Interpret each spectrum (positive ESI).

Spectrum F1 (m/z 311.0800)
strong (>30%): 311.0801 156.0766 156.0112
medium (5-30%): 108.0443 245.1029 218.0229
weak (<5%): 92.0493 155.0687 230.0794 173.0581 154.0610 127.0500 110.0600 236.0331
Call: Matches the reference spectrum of Sulfadimethoxine. Formula C12H14N4O4S, ion [M+H]+, structure COc1cc(NS(=O)(=O)c2ccc(N)cc2)nc(OC)n1. RT = 2.9 min.
Annotated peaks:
92.0493 C6H6N+ (*c1ccc(N)cc1)
108.0443 C6H6NO+
110.0600 C6H8NO+
127.0500 C5H7N2O2+
154.0610 C6H8N3O2+ (*Nc1cc(OC)nc(OC)n1)
156.0112 C6H6NO2S+ (*S(=O)(=O)c1ccc(N)cc1)
156.0766 C6H10N3O2+ (*Nc1cc(OC)nc(OC)n1)
218.0229 C6H8N3O4S+ (*S(=O)(=O)Nc1cc(OC)nc(OC)n1)
245.1029 C12H13N4O2+ (loss of H2O2S)
311.0801 C12H15N4O4S+ precursor

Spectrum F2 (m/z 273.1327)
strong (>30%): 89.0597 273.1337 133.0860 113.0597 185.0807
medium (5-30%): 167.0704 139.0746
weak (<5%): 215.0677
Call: Ion formula probably C13H21O6+. This ion alone may not settle the call. RT = 2.9 min.
Annotated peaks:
89.0597 C4H9O2+
113.0597 C6H9O2+
133.0860 C6H13O3+
139.0746 C8H11O2+
167.0704 C9H11O3+
185.0807 C9H13O4+ (loss of C4H8O2)
273.1337 C13H21O6+ precursor

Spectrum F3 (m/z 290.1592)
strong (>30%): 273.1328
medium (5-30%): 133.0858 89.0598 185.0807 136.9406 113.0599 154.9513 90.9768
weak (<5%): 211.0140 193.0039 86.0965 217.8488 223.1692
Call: Composition C13H24NO6+; not identified further. RT = 2.9 min.
Annotated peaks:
89.0598 C4H9O2+
113.0599 C6H9O2+
133.0858 C6H13O3+
185.0807 C9H13O4+
273.1328 C13H21O6+ (loss of NH3)

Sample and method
Source: Homo sapiens
Mass spectrometer: Q Exactive
Extract: methanol-water (1:1)
Method: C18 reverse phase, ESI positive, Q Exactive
Material: tooth powder
Clinical group: no disease reported
Dataset: phase2 1000 teeth
